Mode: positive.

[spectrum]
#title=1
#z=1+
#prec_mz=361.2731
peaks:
167.0705/100% = C9H11O3+ loss of C14H26
123.1170/93% = C9H15+
169.0860/57% = C9H13O3+ loss of C14H24
95.0859/52% = C7H11+
109.1014/50% = C8H13+
361.2755/47% = C23H37O3+ precursor
81.0704/42% = C6H9+
207.1009/42%
97.1017/38% = C7H13+
83.0861/30% = C6H11+
Assignment: Composition C23H37O3+; not identified further. Estimated probability 0.98. It comes off at 11.1 min.

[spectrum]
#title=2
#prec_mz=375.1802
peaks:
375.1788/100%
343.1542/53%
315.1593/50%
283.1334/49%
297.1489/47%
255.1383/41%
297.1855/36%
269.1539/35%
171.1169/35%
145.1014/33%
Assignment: No annotation. It comes off at 9.5 min.

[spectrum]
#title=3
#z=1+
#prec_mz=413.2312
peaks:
381.2079/100% = C24H29O4+ loss of CH4O
115.0757/67% = C6H11O2+
413.2328/55% = C25H33O5+ precursor
109.1017/37% = C8H13+
107.0857/36% = C8H11+
95.0860/36% = C7H11+
119.0857/33% = C9H11+
133.1011/30% = C10H13+
145.1013/30%
81.0706/28% = C6H9+
Assignment: Best ion formula, uncertain: C25H33O5+. This ion alone may not settle the call. Estimated probability 0.82. It comes off at 10.2 min.

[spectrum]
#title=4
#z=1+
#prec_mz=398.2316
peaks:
398.2329/100% = C24H32NO4+ precursor
354.2427/55% = C23H32NO2+ loss of CO2
380.2221/43% = C24H30NO3+ loss of H2O
95.0860/25% = C7H11+
109.1016/24% = C8H13+
163.1481/23% = C12H19+
119.0858/21% = C9H11+
164.0706/20% = C9H10NO2+
121.1015/18% = C9H13+
150.0552/18% = C8H8NO2+
Assignment: Composition C24H32NO4+; not identified further. Estimated probability 0.99. It comes off at 10.8 min.

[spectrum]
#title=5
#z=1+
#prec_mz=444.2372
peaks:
444.2389/100% = C25H34NO6+ precursor
222.0396/73% = C10H8NO5+
285.1485/71% = C18H21O3+ loss of C7H13NO3
267.1386/54% = C18H19O2+ loss of C7H15NO4
317.1751/48% = C19H25O4+ loss of C6H9NO2
257.1535/48% = C17H21O2+ loss of C8H13NO4
426.2281/48% = C25H32NO5+ loss of H2O
299.1641/46% = C19H23O3+ loss of C6H11NO3
345.1703/43% = C20H25O5+ loss of C5H9NO
275.1646/42% = C17H23O3+ loss of C8H11NO3
Assignment: Composition C25H34NO6+; not identified further. Estimated probability 0.97. It comes off at 10.4 min.

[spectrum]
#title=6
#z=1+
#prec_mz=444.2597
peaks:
426.2274/100% = C22H34O8+•
285.1489/75%
222.0397/74% = C10H8NO5+
267.1375/58%
345.1709/58% = C20H25O5+ loss of C2H13NO3
317.1755/55% = C19H25O4+ loss of C3H13NO4
257.1541/54%
107.0859/51% = C8H11+
109.1015/50% = C8H13+
95.0859/50% = C7H11+
Assignment: Composition C22H38NO8+; not identified further. Estimated probability 0.99. It comes off at 10.4 min.

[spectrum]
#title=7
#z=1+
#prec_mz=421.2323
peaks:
421.2335/100% = C18H39NaO7P+ precursor
146.9818/29% = C2H5NaO4P+
321.1440/27% = C12H27NaO6P+ loss of C6H12O
221.0555/10% = C6H15NaO5P+
121.1014/8% = C9H13+
107.0860/8% = C8H11+
119.0860/7% = C9H11+
145.1011/7%
133.1013/7% = C10H13+
109.1014/7% = C8H13+
Assignment: C18H39O7P, seen as [M+Na]+; assigned to Tri(butoxyethyl)phosphate, CCCCOCCOP(=O)(OCCOCCCC)OCCOCCCC. Estimated probability 1.00. It comes off at 10.4 min.
Possible structures for C18H39O7P [M+Na]+ (probability): Tri(butoxyethyl)phosphate, CCCCOCCOP(=O)(OCCOCCCC)OCCOCCCC 1.00; not listed 0.00

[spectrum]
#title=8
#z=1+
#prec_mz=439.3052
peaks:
155.1430/100% = C10H19O+
193.1223/100% = C12H17O2+
137.1325/72% = C10H17+
137.0962/72% = C9H13O+
267.1589/71% = C15H23O4+ loss of C10H20O2
109.1015/61% = C8H13+
285.1693/46% = C15H25O5+ loss of C10H18O
95.0860/44% = C7H11+
153.0910/37% = C9H13O2+
113.0599/24% = C6H9O2+
Assignment: Composition C25H43O6+; not identified further. Estimated probability 0.98. It comes off at 10.7 min.

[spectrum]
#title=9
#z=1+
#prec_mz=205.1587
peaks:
205.1588/100% = C14H21O+ precursor
187.1482/15% = C14H19+ loss of H2O
145.1012/15%
135.1169/9% = C10H15+ loss of C4H6O
121.1014/9% = C9H13+ loss of C5H8O
159.1169/8% = C12H15+ loss of C2H6O
163.1482/7% = C12H19+ loss of C2H2O
177.1639/7% = C13H21+ loss of CO
163.1118/7% = C11H15O+ loss of C3H6
119.0858/6% = C9H11+ loss of C5H10O
Assignment: Composition C14H21O+; not identified further. Estimated probability 1.00. It comes off at 10.0 min.

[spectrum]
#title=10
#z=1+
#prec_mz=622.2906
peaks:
622.2903/100% = C28H50NO10P2+ precursor
524.3139/52% = C28H47NO6P+ loss of H3PO4
506.3033/18%
156.1020/12% = C8H14NO2+
604.2812/10% = C28H48NO9P2+ loss of H2O
432.2658/9%
450.2766/7%
110.0969/7% = C7H12N+
488.2911/6%
119.0857/5% = C9H11+
Assignment: Formula C28H49NO10P2 ([M+H]+), rings plus double bonds: 6. No structure assigned. It comes off at 10.2 min.

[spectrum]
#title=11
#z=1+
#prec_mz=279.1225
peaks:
205.0860/100% = C12H13O3+ loss of C3H6O2
219.1011/46%
233.1534/45%
261.1490/44%
247.0603/42%
173.0963/38%
247.0972/37% = C14H15O4+ loss of CH4O
177.0910/37% = C11H13O2+ loss of C4H6O3
159.0806/37% = C11H11O+ loss of C4H8O4
219.1371/33%
Assignment: Composition C15H19O5+; not identified further. Estimated probability 1.00. It comes off at 7.8 min.

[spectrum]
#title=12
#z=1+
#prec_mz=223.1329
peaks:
191.1066/100% = C12H15O2+ loss of CH4O
163.1118/91% = C11H15O+ loss of C2H4O2
135.1169/56% = C10H15+ loss of C3H4O3
145.1012/19%
121.1014/17% = C9H13+ loss of C4H6O3
107.0859/14% = C8H11+ loss of C5H8O3
223.1322/11% = C13H19O3+ precursor
135.0807/11% = C9H11O+ loss of C4H8O2
163.0755/9%
191.0707/8%
Assignment: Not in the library, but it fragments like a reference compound (CCC1CC2C(=O)CCC2C(C(=O)N=C(C(=O)O)C(C)CC)C1) offset by -99.0684 = -C5H9NO. Likely C13H18O3, observed as [M+H]+. Suggests a valine-size residue removed. The formula is firmer than the structure. It comes off at 8.4 min.

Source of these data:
Source given for the study: environmental samples
Instrument: Q Exactive
Preparation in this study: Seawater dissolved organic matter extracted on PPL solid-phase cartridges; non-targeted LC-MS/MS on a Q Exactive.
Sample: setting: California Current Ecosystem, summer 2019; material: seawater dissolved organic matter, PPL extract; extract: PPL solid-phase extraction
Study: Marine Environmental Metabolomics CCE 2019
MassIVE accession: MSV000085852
